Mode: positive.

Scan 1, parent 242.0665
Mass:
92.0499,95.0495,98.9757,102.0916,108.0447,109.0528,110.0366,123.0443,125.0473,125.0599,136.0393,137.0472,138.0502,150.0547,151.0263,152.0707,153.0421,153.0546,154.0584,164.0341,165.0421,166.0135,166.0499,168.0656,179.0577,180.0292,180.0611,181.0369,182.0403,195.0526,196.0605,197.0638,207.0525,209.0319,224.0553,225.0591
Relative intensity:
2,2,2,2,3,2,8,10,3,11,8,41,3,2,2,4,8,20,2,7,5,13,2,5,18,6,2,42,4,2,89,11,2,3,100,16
Composition C10H12NO6+; not identified further. Retention time: 97 s.

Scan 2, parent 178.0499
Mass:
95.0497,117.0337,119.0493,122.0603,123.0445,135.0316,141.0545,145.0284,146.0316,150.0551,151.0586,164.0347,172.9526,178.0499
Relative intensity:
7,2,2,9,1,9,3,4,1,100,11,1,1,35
Composition C9H8NO3+; not identified further. Retention time: 96 s.

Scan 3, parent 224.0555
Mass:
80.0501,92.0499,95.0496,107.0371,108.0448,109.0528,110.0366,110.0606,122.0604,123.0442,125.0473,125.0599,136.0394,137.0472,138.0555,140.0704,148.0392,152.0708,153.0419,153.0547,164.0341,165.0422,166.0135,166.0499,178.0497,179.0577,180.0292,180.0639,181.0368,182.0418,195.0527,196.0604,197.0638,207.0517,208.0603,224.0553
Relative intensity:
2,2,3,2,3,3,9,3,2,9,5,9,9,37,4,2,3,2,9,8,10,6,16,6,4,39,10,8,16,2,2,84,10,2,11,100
Assigned ions: 196.0604 C9H10NO4+, 180.0292 C8H6NO4+, 166.0135 C7H4NO4+, 164.0341 C8H6NO3+. Composition C10H10NO5+; not identified further. Retention time: 93 s.

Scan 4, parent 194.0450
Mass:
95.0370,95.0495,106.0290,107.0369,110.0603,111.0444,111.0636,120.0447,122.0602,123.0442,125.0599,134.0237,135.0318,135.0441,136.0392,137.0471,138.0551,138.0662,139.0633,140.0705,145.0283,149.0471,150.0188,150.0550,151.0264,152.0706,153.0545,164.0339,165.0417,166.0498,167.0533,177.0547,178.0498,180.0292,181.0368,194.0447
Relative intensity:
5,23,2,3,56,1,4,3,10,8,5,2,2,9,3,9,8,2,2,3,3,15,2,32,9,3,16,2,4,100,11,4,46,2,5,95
Fragments: 166.0498 C8H8NO3+, 150.0550 C8H8NO2+, 110.0603 C6H8NO+. Composition C9H8NO4+; not identified further. Retention time: 93 s.

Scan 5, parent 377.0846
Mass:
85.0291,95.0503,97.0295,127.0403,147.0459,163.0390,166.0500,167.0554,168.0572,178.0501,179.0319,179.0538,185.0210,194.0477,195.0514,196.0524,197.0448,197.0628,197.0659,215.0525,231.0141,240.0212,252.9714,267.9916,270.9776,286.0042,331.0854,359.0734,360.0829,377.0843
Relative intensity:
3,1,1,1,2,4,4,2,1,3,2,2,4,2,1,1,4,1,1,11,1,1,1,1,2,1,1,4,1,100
Chlorogenic Acid, O=C(C=Cc1ccc(O)c(O)c1)OC1CC(O)(C(=O)O)CC(O)C1O or a close isomer (C16H18O9, [M+Na]+). Retention time: 103 s.
Possible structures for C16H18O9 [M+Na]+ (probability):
Chlorogenic Acid, O=C(C=Cc1ccc(O)c(O)c1)OC1CC(O)(C(=O)O)CC(O)C1O: 0.44
Cryptochlorogenic acid, O=C(C=Cc1ccc(O)c(O)c1)OC1C(O)CC(O)(C(=O)O)CC1O: 0.13
1-Caffeoylquinic acid, O=C(C=Cc1ccc(O)c(O)c1)OC1(C(=O)O)CC(O)C(O)C(O)C1: 0.06
O=COC1(O)CC(O)C(OC(=O)C=Cc2ccc(O)c(O)c2)C(O)C1: 0.06
O=C(C=Cc1cc(O)cc(O)c1)OC1CC(O)(C(=O)O)CC(O)C1O: 0.04
none of these: 0.27

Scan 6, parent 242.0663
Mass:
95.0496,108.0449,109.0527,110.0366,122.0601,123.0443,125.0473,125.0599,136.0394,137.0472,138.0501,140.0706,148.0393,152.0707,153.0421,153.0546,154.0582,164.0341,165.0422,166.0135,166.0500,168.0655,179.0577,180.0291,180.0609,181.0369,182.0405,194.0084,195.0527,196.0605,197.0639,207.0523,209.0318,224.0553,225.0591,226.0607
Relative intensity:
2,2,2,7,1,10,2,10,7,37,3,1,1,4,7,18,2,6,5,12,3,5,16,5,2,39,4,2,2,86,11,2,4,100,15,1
Composition C10H12NO6+; not identified further. Retention time: 103 s.

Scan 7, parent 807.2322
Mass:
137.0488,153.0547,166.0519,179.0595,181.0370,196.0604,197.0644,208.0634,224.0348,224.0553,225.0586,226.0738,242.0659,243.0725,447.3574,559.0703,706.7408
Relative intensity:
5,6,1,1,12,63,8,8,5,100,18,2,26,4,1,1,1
Composition C32H43N2O22+; not identified further. Retention time: 95 s.
Possible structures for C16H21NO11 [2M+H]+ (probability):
COc1ccc2c(c1OC)OC(OC1OC(CO)C(O)C(O)C1O)C(=O)N2O: 0.30
none of these: 0.70

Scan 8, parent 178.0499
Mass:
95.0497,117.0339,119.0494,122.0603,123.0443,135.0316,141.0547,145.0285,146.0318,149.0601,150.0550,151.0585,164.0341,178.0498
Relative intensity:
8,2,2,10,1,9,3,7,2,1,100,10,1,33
Composition C9H8NO3+; not identified further. Retention time: 103 s.

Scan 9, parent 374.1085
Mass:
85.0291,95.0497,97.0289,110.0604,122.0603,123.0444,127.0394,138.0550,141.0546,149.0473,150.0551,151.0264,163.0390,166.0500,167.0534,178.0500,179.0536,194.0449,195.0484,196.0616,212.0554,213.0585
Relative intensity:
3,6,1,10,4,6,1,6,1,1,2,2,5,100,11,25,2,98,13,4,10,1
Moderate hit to DIMBOA + O-Hex, COc1ccc2c(c1)OC(OC1OC(CO)C(O)C(O)C1O)C(=O)N2O; C15H19NO10 as [M+H]+. The formula is firmer than the structure. Retention time: 101 s.

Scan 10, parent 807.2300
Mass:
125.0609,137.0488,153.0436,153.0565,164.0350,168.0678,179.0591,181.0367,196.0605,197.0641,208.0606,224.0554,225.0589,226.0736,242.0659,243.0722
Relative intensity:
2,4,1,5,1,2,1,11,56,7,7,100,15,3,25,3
Fragment formulas: 242.0659 C10H12NO6+, 224.0554 C10H10NO5+, 196.0605 C9H10NO4+. Composition C32H43N2O22+; not identified further. Retention time: 101 s.
Possible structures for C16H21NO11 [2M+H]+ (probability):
COc1ccc2c(c1OC)OC(OC1OC(CO)C(O)C(O)C1O)C(=O)N2O: 0.30
none of these: 0.70

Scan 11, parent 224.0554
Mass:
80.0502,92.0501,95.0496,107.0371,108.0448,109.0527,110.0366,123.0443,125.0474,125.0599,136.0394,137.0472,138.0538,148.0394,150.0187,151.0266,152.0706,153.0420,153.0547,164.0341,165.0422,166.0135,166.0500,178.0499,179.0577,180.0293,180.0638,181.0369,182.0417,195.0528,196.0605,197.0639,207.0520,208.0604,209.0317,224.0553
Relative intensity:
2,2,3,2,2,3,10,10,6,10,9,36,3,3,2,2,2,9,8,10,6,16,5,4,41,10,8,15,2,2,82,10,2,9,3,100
Composition C10H10NO5+; not identified further. Retention time: 99 s.

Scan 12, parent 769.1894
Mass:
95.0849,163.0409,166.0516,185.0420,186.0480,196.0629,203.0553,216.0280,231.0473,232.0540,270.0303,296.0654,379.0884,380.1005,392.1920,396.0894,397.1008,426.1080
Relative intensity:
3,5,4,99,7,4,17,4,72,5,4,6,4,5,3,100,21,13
Composition C30H38N2NaO20+; not identified further. Retention time: 98 s.

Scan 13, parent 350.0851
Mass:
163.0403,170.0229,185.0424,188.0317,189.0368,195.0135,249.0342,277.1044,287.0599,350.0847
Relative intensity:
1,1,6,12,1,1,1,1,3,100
Fragment formulas: 195.0135 C5H7O8+, 188.0317 C8H7NNaO3+, 185.0424 C6H10NaO5+. C14H17NNaO8+; most likely C14H17NO8 as [M+Na]+. No structure assigned. Retention time: 100 s.
Possible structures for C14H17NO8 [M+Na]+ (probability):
HBOA + O-Hex, O=C1Nc2ccccc2OC1OC1OC(CO)C(O)C(O)C1O: 0.14
O=C1Oc2ccccc2NC1OC1OC(CO)C(O)C(O)C1O: 0.04
none of these: 0.82

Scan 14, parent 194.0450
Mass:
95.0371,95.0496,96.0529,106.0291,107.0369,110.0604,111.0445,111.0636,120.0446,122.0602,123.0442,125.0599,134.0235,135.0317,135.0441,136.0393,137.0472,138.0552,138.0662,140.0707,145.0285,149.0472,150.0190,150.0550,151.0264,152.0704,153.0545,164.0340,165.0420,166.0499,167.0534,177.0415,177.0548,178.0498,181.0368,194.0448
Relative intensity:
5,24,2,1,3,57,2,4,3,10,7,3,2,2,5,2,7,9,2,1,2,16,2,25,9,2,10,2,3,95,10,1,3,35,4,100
Composition C9H8NO4+; not identified further. Retention time: 99 s.

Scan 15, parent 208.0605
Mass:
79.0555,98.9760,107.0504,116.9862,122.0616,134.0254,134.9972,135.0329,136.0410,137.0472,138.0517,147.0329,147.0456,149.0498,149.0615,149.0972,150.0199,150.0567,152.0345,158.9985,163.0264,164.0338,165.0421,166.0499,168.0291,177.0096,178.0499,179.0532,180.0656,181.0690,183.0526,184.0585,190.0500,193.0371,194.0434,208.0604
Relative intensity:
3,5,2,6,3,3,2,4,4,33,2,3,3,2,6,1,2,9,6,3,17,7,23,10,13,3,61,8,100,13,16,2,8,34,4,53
Peaks explained: 180.0656 C9H10NO3+, 178.0499 C9H8NO3+. Composition C10H10NO4+; not identified further. May be an in-source fragment. Retention time: 98 s.

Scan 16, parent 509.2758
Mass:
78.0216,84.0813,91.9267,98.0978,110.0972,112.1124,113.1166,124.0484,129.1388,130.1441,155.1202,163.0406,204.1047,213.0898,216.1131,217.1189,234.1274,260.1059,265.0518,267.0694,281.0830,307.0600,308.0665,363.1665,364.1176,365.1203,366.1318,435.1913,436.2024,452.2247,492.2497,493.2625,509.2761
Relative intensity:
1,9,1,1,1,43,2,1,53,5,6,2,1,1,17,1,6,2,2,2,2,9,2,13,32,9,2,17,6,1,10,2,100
C28H37N4O5+; most likely C28H36N4O5 as [M+H]+. No structure assigned. Retention time: 97 s.

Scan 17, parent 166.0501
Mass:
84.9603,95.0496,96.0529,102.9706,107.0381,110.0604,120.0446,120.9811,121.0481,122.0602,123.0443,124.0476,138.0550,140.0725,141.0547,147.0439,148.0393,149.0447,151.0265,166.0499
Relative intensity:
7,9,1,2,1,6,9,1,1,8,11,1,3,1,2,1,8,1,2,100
Composition C8H8NO3+; not identified further. May be an in-source fragment. Retention time: 95 s.

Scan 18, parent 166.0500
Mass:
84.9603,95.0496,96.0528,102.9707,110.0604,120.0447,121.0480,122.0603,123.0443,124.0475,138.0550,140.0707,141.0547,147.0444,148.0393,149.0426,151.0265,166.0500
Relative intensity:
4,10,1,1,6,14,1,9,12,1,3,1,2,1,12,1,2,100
Peaks explained: 123.0443 C7H7O2+, 120.0447 C7H6NO+. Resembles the [M+H]+ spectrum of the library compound (O=C1CCc2ccc(O)cc2O1, m/z 165.0546); the precursor differs by +N -CH. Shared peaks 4, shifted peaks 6. So [M+H]+ of C8H7NO3. Treat the relationship as a lead only. Co-elutes with scan 14, which gives this ion as a fragment: possibly formed in the source. Retention time: 101 s.

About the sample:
Source: Zea mays
Mass spectrometer: Q-Exactive
Method: Q-Exactive LC-MS/MS
Health: infected
Dataset: 3D-Maize I
